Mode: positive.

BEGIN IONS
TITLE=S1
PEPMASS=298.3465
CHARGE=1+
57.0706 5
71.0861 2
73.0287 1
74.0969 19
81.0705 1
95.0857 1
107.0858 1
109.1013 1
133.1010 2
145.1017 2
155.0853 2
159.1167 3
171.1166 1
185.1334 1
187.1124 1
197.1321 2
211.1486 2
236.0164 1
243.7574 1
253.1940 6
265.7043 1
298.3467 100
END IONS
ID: The ion is C20H44N+. Likely class: Organonitrogen compounds. RT 11.5 min.
Fragment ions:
- m/z 298.3467 C20H44N+ (precursor)
- m/z 74.0969 C4H12N+
- m/z 71.0861 C5H11+
- m/z 57.0706 C4H9+

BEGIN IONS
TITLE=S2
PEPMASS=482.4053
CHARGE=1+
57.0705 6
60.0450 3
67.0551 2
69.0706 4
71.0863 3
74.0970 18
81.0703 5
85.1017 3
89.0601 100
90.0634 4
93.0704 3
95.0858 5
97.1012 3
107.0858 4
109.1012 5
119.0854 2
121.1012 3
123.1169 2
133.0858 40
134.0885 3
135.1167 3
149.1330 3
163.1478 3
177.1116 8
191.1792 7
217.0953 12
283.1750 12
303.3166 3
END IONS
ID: C25H56NO7+; most likely C25H52O7 as [M+NH4]+. No structure assigned. Likely class: Organooxygen compounds. RT 11.1 min.
Candidates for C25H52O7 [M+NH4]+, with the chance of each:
- CCCCCCCCCCCCCOCCOCCOCCOCCOCCOCCO (21%)
- CCCCCCCCCCCC(C)OCCOCCOCCOCCOCCOCCO (in silico) (12%)
- CC(C)CCCCCCCCCCOCCOCCOCCOCCOCCOCCO (3%)
- not listed (64%)
Fragment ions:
- m/z 283.1750 C12H27O7+ (loss of C13H29N)
- m/z 191.1792 C14H23+
- m/z 109.1012 C8H13+
- m/z 107.0858 C8H11+
- m/z 95.0858 C7H11+
- m/z 81.0703 C6H9+
- m/z 57.0705 C4H9+

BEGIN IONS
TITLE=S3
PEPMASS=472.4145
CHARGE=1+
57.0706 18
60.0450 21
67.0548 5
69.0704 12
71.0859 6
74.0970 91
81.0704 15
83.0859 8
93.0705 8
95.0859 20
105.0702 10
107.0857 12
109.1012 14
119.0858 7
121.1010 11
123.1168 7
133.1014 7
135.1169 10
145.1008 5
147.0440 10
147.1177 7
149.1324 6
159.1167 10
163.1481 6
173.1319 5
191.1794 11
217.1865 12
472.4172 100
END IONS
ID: The ion is C31H54NO2+. RT 10.3 min.
Fragment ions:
- m/z 472.4172 C31H54NO2+ (precursor)
- m/z 191.1794 C14H23+
- m/z 163.1481 C12H19+
- m/z 149.1324 C11H17+
- m/z 147.0440 C9H7O2+
- m/z 119.0858 C9H11+
- m/z 109.1012 C8H13+
- m/z 107.0857 C8H11+
- m/z 105.0702 C8H9+
- m/z 95.0859 C7H11+
- m/z 93.0705 C7H9+
- m/z 83.0859 C6H11+
- m/z 81.0704 C6H9+
- m/z 74.0970 C4H12N+
- m/z 71.0859 C5H11+
- m/z 69.0704 C5H9+
- m/z 67.0548 C5H7+
- m/z 60.0450 C2H6NO+
- m/z 57.0706 C4H9+

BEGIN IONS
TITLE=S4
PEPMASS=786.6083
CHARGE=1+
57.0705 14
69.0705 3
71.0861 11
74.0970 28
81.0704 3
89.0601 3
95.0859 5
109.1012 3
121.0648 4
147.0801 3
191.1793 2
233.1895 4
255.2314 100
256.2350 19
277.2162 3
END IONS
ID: Unknown. RT 11.6 min.

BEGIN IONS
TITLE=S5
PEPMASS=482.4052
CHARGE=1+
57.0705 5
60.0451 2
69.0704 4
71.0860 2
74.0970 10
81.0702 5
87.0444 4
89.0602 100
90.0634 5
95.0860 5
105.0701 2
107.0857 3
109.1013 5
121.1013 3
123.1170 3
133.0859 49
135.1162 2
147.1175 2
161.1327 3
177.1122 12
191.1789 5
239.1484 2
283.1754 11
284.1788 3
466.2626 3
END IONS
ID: C25H56NO7+; most likely C25H52O7 as [M+NH4]+. No structure assigned. Likely class: Organooxygen compounds. RT 11.6 min.
Candidates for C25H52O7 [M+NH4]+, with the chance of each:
- CCCCCCCCCCCCCOCCOCCOCCOCCOCCOCCO (21%)
- CCCCCCCCCCCC(C)OCCOCCOCCOCCOCCOCCO (in silico) (12%)
- CC(C)CCCCCCCCCCOCCOCCOCCOCCOCCOCCO (3%)
- not listed (64%)
Fragment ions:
- m/z 283.1754 C12H27O7+ (loss of C13H29N)
- m/z 191.1789 C14H23+
- m/z 109.1013 C8H13+
- m/z 95.0860 C7H11+
- m/z 81.0702 C6H9+
- m/z 57.0705 C4H9+

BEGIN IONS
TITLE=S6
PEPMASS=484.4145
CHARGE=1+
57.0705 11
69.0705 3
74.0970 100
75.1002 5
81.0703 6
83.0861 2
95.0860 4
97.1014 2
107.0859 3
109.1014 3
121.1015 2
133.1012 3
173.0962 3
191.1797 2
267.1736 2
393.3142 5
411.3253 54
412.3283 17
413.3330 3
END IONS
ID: No confident match or formula. RT 10.5 min.

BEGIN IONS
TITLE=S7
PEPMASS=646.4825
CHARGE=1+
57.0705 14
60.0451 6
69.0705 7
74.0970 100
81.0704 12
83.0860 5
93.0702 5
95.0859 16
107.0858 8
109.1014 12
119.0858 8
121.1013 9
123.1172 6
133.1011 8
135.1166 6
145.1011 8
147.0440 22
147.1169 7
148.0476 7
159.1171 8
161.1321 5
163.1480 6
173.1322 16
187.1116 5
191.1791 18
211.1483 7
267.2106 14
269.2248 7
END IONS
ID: The ion is C42H64NO4+. RT 11.1 min.
Fragment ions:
- m/z 267.2106 C20H27+
- m/z 211.1483 C16H19+
- m/z 191.1791 C14H23+
- m/z 187.1116 C13H15O+
- m/z 163.1480 C12H19+
- m/z 161.1321 C12H17+
- m/z 147.0440 C9H7O2+
- m/z 119.0858 C9H11+
- m/z 109.1014 C8H13+
- m/z 107.0858 C8H11+
- m/z 95.0859 C7H11+
- m/z 93.0702 C7H9+
- m/z 83.0860 C6H11+
- m/z 81.0704 C6H9+
- m/z 69.0705 C5H9+
- m/z 57.0705 C4H9+

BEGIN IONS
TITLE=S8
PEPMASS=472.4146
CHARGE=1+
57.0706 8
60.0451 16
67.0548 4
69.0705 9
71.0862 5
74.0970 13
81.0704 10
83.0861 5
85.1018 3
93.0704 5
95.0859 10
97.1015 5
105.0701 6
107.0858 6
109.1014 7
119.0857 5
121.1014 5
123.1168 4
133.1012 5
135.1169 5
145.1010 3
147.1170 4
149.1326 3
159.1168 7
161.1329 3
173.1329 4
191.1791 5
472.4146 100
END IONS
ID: The ion is C31H54NO2+. RT 10.2 min.
Fragment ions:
- m/z 472.4146 C31H54NO2+ (precursor)
- m/z 191.1791 C14H23+
- m/z 161.1329 C12H17+
- m/z 149.1326 C11H17+
- m/z 119.0857 C9H11+
- m/z 109.1014 C8H13+
- m/z 107.0858 C8H11+
- m/z 105.0701 C8H9+
- m/z 97.1015 C7H13+
- m/z 95.0859 C7H11+
- m/z 93.0704 C7H9+
- m/z 85.1018 C6H13+
- m/z 83.0861 C6H11+
- m/z 81.0704 C6H9+
- m/z 74.0970 C4H12N+
- m/z 71.0862 C5H11+
- m/z 69.0705 C5H9+
- m/z 67.0548 C5H7+
- m/z 60.0451 C2H6NO+
- m/z 57.0706 C4H9+

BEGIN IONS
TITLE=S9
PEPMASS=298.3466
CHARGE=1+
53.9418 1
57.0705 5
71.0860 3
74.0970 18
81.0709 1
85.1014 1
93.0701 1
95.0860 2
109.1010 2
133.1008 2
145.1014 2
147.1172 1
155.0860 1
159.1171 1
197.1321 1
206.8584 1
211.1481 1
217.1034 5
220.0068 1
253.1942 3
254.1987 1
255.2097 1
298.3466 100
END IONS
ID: The ion is C20H44N+. Likely class: Organonitrogen compounds. RT 11.7 min.
Fragment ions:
- m/z 298.3466 C20H44N+ (precursor)
- m/z 85.1014 C6H13+
- m/z 74.0970 C4H12N+
- m/z 71.0860 C5H11+
- m/z 57.0705 C4H9+

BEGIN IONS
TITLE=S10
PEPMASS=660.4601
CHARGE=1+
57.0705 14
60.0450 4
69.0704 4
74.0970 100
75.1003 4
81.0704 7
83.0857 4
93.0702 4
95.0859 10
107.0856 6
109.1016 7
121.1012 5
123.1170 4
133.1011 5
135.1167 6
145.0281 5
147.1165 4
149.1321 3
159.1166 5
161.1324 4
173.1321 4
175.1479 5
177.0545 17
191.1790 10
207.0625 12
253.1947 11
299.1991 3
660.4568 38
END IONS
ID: The ion is C40H63NNaO5+. Another ion of the same compound would help confirm this. RT 11.0 min.
Fragment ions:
- m/z 660.4568 C40H63NNaO5+ (precursor)
- m/z 253.1947 C19H25+
- m/z 207.0625 C9H12NaO4+
- m/z 191.1790 C14H23+
- m/z 177.0545 C10H9O3+
- m/z 175.1479 C13H19+
- m/z 145.0281 C9H5O2+
- m/z 109.1016 C8H13+
- m/z 107.0856 C8H11+
- m/z 95.0859 C7H11+
- m/z 81.0704 C6H9+
- m/z 74.0970 C4H12N+
- m/z 69.0704 C5H9+
- m/z 60.0450 C2H6NO+
- m/z 57.0705 C4H9+

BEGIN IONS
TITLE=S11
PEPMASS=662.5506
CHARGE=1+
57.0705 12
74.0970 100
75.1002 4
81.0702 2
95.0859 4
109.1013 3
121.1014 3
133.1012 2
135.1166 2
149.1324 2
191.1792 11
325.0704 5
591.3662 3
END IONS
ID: Not annotated. RT 11.4 min.

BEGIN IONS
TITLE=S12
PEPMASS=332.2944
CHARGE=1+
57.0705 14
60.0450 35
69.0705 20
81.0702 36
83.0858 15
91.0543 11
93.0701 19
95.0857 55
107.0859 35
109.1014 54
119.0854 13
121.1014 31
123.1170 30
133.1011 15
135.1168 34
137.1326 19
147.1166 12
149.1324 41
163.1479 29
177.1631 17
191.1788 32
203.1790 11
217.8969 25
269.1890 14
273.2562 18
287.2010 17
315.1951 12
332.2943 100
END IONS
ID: The ion is C22H38NO+. RT 10.3 min.
Fragment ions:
- m/z 332.2943 C22H38NO+ (precursor)
- m/z 203.1790 C15H23+ (loss of C7H15NO)
- m/z 191.1788 C14H23+ (loss of C8H15NO)
- m/z 177.1631 C13H21+ (loss of C9H17NO)
- m/z 163.1479 C12H19+ (loss of C10H19NO)
- m/z 149.1324 C11H17+ (loss of C11H21NO)
- m/z 137.1326 C10H17+ (loss of C12H21NO)
- m/z 119.0854 C9H11+
- m/z 109.1014 C8H13+
- m/z 107.0859 C8H11+
- m/z 95.0857 C7H11+
- m/z 93.0701 C7H9+
- m/z 91.0543 C7H7+
- m/z 83.0858 C6H11+
- m/z 81.0702 C6H9+
- m/z 69.0705 C5H9+
- m/z 60.0450 C2H6NO+
- m/z 57.0705 C4H9+

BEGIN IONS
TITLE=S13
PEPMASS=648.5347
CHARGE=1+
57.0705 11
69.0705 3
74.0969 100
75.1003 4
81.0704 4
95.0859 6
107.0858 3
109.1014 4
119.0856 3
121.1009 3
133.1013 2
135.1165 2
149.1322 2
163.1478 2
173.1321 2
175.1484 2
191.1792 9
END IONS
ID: Unassigned. RT 11.1 min.

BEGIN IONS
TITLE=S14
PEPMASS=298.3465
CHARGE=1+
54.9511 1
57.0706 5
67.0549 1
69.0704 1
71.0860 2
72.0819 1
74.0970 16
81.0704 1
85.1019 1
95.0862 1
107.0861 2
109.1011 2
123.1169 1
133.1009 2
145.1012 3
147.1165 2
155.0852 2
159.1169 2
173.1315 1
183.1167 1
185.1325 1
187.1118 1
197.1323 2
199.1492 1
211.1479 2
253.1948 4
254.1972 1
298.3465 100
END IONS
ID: The ion is C20H44N+. Likely class: Organonitrogen compounds. RT 11.3 min.
Fragment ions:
- m/z 298.3465 C20H44N+ (precursor)
- m/z 85.1019 C6H13+
- m/z 74.0970 C4H12N+
- m/z 71.0860 C5H11+
- m/z 69.0704 C5H9+
- m/z 57.0706 C4H9+

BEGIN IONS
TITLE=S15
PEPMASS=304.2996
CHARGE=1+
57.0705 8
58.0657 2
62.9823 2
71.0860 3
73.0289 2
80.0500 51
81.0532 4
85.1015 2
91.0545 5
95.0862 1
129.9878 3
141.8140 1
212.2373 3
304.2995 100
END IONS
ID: Cetylpyridinium, CCCCCCCCCCCCCCCC[n+]1ccccc1 or a close isomer (C21H38N, [M]+). Likely class: Pyridines and derivatives. RT 11.6 min.
Candidates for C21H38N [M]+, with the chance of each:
- Cetylpyridinium, CCCCCCCCCCCCCCCC[n+]1ccccc1 (92%)
- not listed (8%)
Fragment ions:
- m/z 304.2995 C21H38N+ (precursor)
- m/z 212.2373 C14H30N+ (loss of C7H8)
- m/z 91.0545 C7H7+
- m/z 85.1015 C6H13+
- m/z 80.0500 C5H6N+
- m/z 71.0860 C5H11+
- m/z 57.0705 C4H9+

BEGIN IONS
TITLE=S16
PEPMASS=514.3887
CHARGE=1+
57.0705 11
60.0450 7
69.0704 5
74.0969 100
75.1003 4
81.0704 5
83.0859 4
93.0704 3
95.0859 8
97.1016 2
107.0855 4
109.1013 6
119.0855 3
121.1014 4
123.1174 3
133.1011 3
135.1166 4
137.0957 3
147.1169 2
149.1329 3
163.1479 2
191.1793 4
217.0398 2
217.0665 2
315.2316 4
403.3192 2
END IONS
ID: The ion is C32H52NO4+. RT 10.4 min.
Fragment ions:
- m/z 191.1793 C14H23+
- m/z 109.1013 C8H13+
- m/z 95.0859 C7H11+
- m/z 83.0859 C6H11+
- m/z 81.0704 C6H9+
- m/z 69.0704 C5H9+
- m/z 57.0705 C4H9+

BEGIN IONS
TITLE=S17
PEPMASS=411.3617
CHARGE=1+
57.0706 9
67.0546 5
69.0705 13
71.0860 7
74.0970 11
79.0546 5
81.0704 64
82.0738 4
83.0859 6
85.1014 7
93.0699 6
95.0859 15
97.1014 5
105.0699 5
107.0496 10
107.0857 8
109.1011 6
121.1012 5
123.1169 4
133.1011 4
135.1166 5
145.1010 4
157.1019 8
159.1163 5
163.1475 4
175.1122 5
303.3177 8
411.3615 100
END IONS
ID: The ion is C29H47O+. Likely class: Steroids and steroid derivatives. RT 11.4 min.
Fragment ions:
- m/z 411.3615 C29H47O+ (precursor)
- m/z 175.1122 C12H15O+
- m/z 163.1475 C12H19+
- m/z 157.1019 C12H13+
- m/z 109.1011 C8H13+
- m/z 107.0857 C8H11+
- m/z 107.0496 C7H7O+
- m/z 105.0699 C8H9+
- m/z 97.1014 C7H13+
- m/z 95.0859 C7H11+
- m/z 93.0699 C7H9+
- m/z 85.1014 C6H13+
- m/z 83.0859 C6H11+
- m/z 81.0704 C6H9+
- m/z 79.0546 C6H7+
- m/z 71.0860 C5H11+
- m/z 69.0705 C5H9+
- m/z 67.0546 C5H7+
- m/z 57.0706 C4H9+

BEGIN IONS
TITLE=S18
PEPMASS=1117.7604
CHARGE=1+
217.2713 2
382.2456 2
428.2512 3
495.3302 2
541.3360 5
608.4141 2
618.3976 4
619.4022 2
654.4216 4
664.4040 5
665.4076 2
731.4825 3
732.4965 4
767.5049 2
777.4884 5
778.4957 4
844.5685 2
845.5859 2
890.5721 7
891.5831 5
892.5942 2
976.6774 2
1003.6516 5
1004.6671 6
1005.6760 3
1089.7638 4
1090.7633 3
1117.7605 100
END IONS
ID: No confident match or formula. RT 10.6 min.

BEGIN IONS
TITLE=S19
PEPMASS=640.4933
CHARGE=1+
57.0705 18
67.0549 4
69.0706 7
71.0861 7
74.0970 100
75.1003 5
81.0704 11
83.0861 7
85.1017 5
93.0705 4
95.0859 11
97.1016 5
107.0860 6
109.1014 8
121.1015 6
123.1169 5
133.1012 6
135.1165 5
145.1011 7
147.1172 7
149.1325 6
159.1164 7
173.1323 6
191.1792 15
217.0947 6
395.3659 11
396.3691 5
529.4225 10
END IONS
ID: The ion is C40H66NO5+. RT 11.2 min.
Fragment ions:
- m/z 191.1792 C14H23+
- m/z 149.1325 C11H17+
- m/z 109.1014 C8H13+
- m/z 107.0860 C8H11+
- m/z 97.1016 C7H13+
- m/z 95.0859 C7H11+
- m/z 93.0705 C7H9+
- m/z 85.1017 C6H13+
- m/z 83.0861 C6H11+
- m/z 81.0704 C6H9+
- m/z 71.0861 C5H11+
- m/z 69.0706 C5H9+
- m/z 67.0549 C5H7+
- m/z 57.0705 C4H9+

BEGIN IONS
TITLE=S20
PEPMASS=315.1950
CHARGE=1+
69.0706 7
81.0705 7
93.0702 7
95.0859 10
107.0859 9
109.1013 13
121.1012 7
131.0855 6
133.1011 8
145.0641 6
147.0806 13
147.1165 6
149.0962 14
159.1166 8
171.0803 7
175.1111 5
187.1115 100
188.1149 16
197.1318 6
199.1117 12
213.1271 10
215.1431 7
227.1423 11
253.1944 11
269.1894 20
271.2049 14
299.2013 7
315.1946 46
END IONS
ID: C20H26O3, [M+H]+: 1,4a-dimethyl-9-oxo-7-propan-2-yl-3,4,10,10a-tetrahydro-2H-phenanthrene-1-carboxylic acid or an isomer (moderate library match). CC(C)c1ccc2c(c1)C(=O)CC1C(C)(C(=O)O)CCCC21C. Belongs to Prenol lipids. RT 10.3 min.
Fragment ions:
- m/z 315.1946 C20H27O3+ (precursor)
- m/z 271.2049 C19H27O+ (loss of CO2)
- m/z 269.1894 C19H25O+ (loss of CH2O2)
- m/z 227.1423 C16H19O+ (loss of C4H8O2)
- m/z 213.1271 C15H17O+ (loss of C5H10O2)
- m/z 199.1117 C14H15O+ (loss of C6H12O2)
- m/z 197.1318 C15H17+ (loss of C5H10O3)
- m/z 187.1115 C13H15O+ (loss of C7H12O2)
- m/z 175.1111 C12H15O+ (loss of C8H12O2)
- m/z 171.0803 C12H11O+ (loss of C8H16O2)
- m/z 149.0962 C10H13O+ (loss of C10H14O2)
- m/z 147.0806 C10H11O+ (loss of C10H16O2)
- m/z 145.0641 C10H9O+ (loss of C10H18O2)
- m/z 109.1013 C8H13+
- m/z 107.0859 C8H11+
- m/z 81.0705 C6H9+
- m/z 69.0706 C5H9+

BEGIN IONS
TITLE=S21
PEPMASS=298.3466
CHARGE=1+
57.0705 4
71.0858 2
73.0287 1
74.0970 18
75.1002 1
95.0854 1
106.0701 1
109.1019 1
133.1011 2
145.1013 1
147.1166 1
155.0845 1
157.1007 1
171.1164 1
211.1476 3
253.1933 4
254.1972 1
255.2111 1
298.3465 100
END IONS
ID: The ion is C20H44N+. Likely class: Organonitrogen compounds. RT 11.6 min.
Fragment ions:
- m/z 298.3465 C20H44N+ (precursor)
- m/z 74.0970 C4H12N+
- m/z 71.0858 C5H11+
- m/z 57.0705 C4H9+

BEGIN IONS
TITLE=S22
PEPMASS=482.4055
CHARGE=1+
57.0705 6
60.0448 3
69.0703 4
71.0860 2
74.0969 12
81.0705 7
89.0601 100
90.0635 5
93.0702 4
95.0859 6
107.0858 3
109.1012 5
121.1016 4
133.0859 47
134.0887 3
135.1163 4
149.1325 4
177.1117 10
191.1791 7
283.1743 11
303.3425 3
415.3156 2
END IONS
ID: C25H56NO7+; most likely C25H52O7 as [M+NH4]+. No structure assigned. Likely class: Organooxygen compounds. RT 11.4 min.
Candidates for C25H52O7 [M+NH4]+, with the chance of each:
- CCCCCCCCCCCCCOCCOCCOCCOCCOCCOCCO (21%)
- CCCCCCCCCCCC(C)OCCOCCOCCOCCOCCOCCO (in silico) (12%)
- CC(C)CCCCCCCCCCOCCOCCOCCOCCOCCOCCO (3%)
- not listed (64%)
Fragment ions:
- m/z 283.1743 C12H27O7+ (loss of C13H29N)
- m/z 191.1791 C14H23+
- m/z 109.1012 C8H13+
- m/z 95.0859 C7H11+
- m/z 93.0702 C7H9+
- m/z 81.0705 C6H9+
- m/z 69.0703 C5H9+
- m/z 57.0705 C4H9+

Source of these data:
Source given for the study: environmental samples
Acquired on: Q Exactive HF
Preparation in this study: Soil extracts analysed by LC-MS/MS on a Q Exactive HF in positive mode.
Setting: forest
Method: positive mode LC-MS/MS, Q Exactive HF
Material: forest soil
Dataset: Tuebingen Forest Soil Meta-Metabolome
Tags: Soil, Meta-Metabolome
